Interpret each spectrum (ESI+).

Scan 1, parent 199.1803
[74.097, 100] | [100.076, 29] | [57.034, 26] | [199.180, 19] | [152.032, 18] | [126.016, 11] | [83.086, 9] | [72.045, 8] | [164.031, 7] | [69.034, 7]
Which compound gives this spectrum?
Main product ions: 100.076 C5H10NO+, 74.097 C4H12N+. C11H23N2O+; most likely C11H22N2O as [M+H]+. No structure assigned. Likely class: Organic carbonic acids and derivatives. Elutes at 0.1 min.
Candidates for C11H22N2O [M+H]+, with the chance of each: 20% 3-cyclohexyl-1,1-diethylurea, CCN(CC)C(=O)NC1CCCCC1; 80% none of these

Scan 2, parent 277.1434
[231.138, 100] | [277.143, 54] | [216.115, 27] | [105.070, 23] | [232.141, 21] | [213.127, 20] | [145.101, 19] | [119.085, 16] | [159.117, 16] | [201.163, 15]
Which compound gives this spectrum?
Fragment formulas: 231.138 C15H19O2+, 105.070 C8H9+. C16H21O4+; most likely C16H20O4 as [M+H]+. No structure assigned. Elutes at 3.7 min.

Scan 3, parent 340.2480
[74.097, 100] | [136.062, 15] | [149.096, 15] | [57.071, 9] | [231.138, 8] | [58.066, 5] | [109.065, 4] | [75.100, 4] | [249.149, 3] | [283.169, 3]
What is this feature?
The ion is C19H34NO4+. Elutes at 2.9 min.

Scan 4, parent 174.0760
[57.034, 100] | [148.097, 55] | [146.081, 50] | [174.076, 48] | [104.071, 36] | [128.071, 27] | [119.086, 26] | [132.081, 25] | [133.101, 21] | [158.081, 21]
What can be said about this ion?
Assigned ions: 146.081 C6H12NO3+, 104.071 C4H10NO2+, 57.034 C3H5O+. The ion is C7H12NO4+. Elutes at 3.5 min.

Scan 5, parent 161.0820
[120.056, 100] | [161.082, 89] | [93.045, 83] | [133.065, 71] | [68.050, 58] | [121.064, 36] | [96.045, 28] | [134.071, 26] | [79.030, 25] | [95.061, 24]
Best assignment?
Fragments: 120.056 C6H6N3+, 95.061 C5H7N2+, 93.045 C5H5N2+, 79.030 C4H3N2+, 68.050 C4H6N+. The ion is C8H9N4+. Elutes at 0.1 min.

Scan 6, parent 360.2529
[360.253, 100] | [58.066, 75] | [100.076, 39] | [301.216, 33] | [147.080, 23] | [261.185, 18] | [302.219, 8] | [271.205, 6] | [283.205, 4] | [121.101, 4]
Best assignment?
The ion is C22H34NO3+. Elutes at 3.8 min.

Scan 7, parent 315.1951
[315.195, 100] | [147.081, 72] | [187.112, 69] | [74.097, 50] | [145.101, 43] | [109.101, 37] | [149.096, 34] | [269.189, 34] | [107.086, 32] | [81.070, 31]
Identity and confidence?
The ion is C20H27O3+. Likely class: Prenol lipids. Elutes at 4.2 min.

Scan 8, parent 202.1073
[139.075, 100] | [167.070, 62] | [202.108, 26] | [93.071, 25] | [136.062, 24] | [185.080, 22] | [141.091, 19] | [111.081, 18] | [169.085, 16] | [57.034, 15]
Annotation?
Assigned ions: 167.070 C9H11O3+, 139.075 C8H11O2+. C9H16NO4+; most likely C9H12O4 as [M+NH4]+. No structure assigned. Elutes at 0.9 min.
Candidates for C9H12O4 [M+NH4]+, with the chance of each: 7% 6-(5-oxooxolan-2-yl)oxan-2-one, O=C1CCCC(C2CCC(=O)O2)O1; 3% CC1(C2CCC(=O)O2)CCC(=O)O1 (in silico); 90% none of these

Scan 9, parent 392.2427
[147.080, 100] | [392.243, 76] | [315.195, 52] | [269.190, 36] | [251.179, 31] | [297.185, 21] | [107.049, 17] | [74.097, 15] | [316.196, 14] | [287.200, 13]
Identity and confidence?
The ion is C22H34NO5+. Likely class: Prenol lipids. Elutes at 2.7 min.

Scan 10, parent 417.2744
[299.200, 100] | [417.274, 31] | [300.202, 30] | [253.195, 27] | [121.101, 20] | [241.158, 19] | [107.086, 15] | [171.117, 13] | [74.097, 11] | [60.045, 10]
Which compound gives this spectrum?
The ion is C24H37N2O4+. This ion alone may not settle the call. Elutes at 3.3 min.

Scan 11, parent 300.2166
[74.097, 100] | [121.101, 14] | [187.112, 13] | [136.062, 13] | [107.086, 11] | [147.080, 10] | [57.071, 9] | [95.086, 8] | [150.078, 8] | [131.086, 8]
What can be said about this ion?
Main product ions: 187.112 C13H15O+, 147.080 C10H11O+, 107.086 C8H11+, 95.086 C7H11+, 57.071 C4H9+. The ion is C16H30NO4+. Elutes at 3.4 min.

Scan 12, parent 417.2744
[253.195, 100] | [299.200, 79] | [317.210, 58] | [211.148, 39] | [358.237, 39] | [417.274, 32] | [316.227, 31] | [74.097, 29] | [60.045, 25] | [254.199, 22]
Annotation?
The ion is C24H37N2O4+. This ion alone may not settle the call. Elutes at 3.8 min.

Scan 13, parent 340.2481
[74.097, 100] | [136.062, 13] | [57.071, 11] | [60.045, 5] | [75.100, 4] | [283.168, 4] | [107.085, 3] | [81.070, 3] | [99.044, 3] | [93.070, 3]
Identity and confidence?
The ion is C19H34NO4+. Elutes at 3.5 min.

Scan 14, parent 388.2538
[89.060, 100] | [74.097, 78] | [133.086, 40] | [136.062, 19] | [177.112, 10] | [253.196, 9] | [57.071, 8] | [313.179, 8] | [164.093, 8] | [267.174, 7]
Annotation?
The ion is C16H38NO9+. Likely class: Organooxygen compounds. Elutes at 1.9 min.

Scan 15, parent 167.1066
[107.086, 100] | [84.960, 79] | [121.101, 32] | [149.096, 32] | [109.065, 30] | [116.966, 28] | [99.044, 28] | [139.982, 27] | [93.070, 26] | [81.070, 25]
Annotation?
Assigned ions: 149.096 C10H13O+, 109.065 C7H9O+, 107.086 C8H11+, 99.044 C5H7O2+. The ion is C10H15O2+. Elutes at 3.5 min.

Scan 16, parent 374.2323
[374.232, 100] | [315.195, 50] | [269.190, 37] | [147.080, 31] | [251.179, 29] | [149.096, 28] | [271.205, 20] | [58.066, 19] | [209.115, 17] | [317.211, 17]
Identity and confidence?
Peaks explained: 315.195 C20H27O3+, 269.190 C19H25O+. The ion is C22H32NO4+. Elutes at 4.3 min.

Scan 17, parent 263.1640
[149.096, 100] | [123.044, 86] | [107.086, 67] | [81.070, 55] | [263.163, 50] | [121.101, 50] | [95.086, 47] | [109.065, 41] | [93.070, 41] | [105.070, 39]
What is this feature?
Peaks explained: 149.096 C10H13O+, 123.044 C7H7O2+, 109.065 C7H9O+, 107.086 C8H11+, 95.086 C7H11+, 81.070 C6H9+. The ion is C16H23O3+. Elutes at 4.3 min.

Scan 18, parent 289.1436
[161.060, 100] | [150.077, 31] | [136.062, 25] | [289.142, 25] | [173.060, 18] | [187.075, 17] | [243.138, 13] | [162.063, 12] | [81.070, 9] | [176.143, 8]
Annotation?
The ion is C17H21O4+. Elutes at 4.1 min.

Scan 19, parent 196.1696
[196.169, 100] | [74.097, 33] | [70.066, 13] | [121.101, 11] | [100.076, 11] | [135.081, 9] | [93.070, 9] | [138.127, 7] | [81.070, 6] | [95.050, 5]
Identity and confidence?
The ion is C12H22NO+. Elutes at 1.1 min.

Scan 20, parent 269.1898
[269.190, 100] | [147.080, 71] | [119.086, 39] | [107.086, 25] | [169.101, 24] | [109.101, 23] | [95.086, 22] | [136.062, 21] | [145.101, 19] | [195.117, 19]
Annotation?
Peaks explained: 169.101 C13H13+, 147.080 C10H11O+, 119.086 C9H11+, 109.101 C8H13+, 107.086 C8H11+, 95.086 C7H11+. The ion is C19H25O+. Elutes at 3.7 min.

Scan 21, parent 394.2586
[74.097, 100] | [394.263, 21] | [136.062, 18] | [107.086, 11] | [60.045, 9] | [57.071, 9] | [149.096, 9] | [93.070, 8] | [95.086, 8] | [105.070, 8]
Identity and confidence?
The ion is C22H36NO5+. Elutes at 4.2 min.

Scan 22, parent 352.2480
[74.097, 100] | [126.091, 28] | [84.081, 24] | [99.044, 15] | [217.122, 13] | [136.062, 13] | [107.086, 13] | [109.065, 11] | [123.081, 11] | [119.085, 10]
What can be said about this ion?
Peaks explained: 123.081 C8H11O+, 109.065 C7H9O+, 107.086 C8H11+, 99.044 C5H7O2+. The ion is C20H34NO4+. Elutes at 3.0 min.

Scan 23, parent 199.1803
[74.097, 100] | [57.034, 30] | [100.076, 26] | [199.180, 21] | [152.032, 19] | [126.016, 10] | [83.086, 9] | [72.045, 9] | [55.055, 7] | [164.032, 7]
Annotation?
Peaks explained: 100.076 C5H10NO+, 83.086 C6H11+, 74.097 C4H12N+, 72.045 C3H6NO+, 57.034 C3H5O+, 55.055 C4H7+. C11H23N2O+; most likely C11H22N2O as [M+H]+. No structure assigned. Likely class: Organic carbonic acids and derivatives. Elutes at 0.5 min.
Candidates for C11H22N2O [M+H]+, with the chance of each: 20% 3-cyclohexyl-1,1-diethylurea, CCN(CC)C(=O)NC1CCCCC1; 80% none of these

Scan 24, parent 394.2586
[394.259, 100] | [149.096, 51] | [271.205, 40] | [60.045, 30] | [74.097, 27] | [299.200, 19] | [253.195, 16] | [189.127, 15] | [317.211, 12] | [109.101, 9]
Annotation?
The ion is C22H36NO5+. Likely class: Prenol lipids. Elutes at 3.7 min.

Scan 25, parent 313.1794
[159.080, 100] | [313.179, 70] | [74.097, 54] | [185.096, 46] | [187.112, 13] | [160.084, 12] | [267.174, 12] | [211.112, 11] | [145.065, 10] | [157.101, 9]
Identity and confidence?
The ion is C20H25O3+. May be an in-source fragment. Elutes at 3.5 min.

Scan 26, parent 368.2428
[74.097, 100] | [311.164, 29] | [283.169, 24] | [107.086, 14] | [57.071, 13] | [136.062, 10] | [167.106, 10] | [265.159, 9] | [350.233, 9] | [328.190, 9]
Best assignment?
Fragments: 283.169 C19H23O2+, 107.086 C8H11+, 57.071 C4H9+. The ion is C20H34NO5+. Elutes at 4.2 min.

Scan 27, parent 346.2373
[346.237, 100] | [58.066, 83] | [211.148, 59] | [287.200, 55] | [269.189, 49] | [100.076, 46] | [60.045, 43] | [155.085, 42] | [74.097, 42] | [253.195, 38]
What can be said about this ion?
Fragments: 211.148 C16H19+, 58.066 C3H8N+. The ion is C21H32NO3+. Elutes at 3.4 min.

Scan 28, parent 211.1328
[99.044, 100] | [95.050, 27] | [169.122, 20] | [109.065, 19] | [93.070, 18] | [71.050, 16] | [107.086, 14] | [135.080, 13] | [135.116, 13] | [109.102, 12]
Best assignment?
Main product ions: 99.044 C5H7O2+, 95.050 C6H7O+. The ion is C12H19O3+. Elutes at 3.4 min.

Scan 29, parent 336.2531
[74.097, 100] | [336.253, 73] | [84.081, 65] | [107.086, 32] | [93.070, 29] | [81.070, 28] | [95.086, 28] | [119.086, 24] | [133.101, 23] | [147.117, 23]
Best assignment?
Assigned ions: 107.086 C8H11+, 93.070 C7H9+, 84.081 C5H10N+, 74.097 C4H12N+. The ion is C20H34NO3+. Elutes at 4.1 min.

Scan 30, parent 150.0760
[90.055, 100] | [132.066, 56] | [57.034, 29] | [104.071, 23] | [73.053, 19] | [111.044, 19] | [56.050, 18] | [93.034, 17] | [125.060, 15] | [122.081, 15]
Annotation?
Main product ions: 132.066 C5H10NO3+, 90.055 C3H8NO2+, 57.034 C3H5O+. The ion is C5H12NO4+. Elutes at 0.4 min.

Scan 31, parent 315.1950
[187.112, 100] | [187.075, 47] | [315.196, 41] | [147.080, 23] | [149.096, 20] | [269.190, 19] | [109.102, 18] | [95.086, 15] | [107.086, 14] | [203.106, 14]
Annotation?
The ion is C20H27O3+. Likely class: Prenol lipids. Elutes at 0.2 min.

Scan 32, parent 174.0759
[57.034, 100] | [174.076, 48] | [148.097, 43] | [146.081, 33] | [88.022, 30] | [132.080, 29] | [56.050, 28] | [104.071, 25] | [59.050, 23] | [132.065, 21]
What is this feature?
Assigned ions: 146.081 C6H12NO3+, 104.071 C4H10NO2+, 57.034 C3H5O+, 56.050 C3H6N+. The ion is C7H12NO4+. Elutes at 0.1 min.
Candidates for C7H11NO4 [M+H]+, with the chance of each: 12% 2-(2-oxobutanoylamino)propanoic acid, CCC(=O)C(=O)NC(C)C(=O)O; 88% none of these

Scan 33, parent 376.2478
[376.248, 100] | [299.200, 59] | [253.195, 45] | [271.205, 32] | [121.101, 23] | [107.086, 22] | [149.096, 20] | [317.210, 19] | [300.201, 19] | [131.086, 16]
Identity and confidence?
Assigned ions: 299.200 C20H27O2+, 271.205 C19H27O+, 253.195 C19H25+, 107.086 C8H11+. The ion is C22H34NO4+. Likely class: Prenol lipids. Elutes at 3.3 min.

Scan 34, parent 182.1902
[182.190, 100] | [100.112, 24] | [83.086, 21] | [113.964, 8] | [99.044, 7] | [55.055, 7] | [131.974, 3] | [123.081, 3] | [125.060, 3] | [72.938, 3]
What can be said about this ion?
The ion is C12H24N+. Likely class: Organonitrogen compounds. Elutes at 2.6 min.

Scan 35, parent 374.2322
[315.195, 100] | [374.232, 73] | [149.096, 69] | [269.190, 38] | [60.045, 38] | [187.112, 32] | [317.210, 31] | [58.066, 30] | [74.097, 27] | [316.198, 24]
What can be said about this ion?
Peaks explained: 315.195 C20H27O3+, 269.190 C19H25O+, 149.096 C10H13O+. The ion is C22H32NO4+. Elutes at 3.5 min.

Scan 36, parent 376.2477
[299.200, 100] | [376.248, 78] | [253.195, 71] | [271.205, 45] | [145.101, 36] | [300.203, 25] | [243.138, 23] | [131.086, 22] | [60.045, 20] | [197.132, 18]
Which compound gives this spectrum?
The ion is C22H34NO4+. Likely class: Prenol lipids. Elutes at 2.8 min.

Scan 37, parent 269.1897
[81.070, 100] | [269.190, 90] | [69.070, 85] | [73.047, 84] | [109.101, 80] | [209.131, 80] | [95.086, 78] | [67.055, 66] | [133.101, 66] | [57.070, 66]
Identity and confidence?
The ion is C19H25O+. May be an in-source fragment. Elutes at 0.3 min.

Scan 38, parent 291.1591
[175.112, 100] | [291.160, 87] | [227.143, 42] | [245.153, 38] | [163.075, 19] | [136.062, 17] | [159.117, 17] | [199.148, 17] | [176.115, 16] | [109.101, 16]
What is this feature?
Peaks explained: 227.143 C16H19O+, 175.112 C12H15O+. The ion is C17H23O4+. Elutes at 3.8 min.

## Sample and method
Source given for the study: environmental samples
MS platform: Q Exactive HF
Preparation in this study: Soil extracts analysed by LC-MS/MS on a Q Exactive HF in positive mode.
Method: positive mode LC-MS/MS, Q Exactive HF
Setting: forest
Material: forest soil
Project: Tuebingen Forest Soil Meta-Metabolome
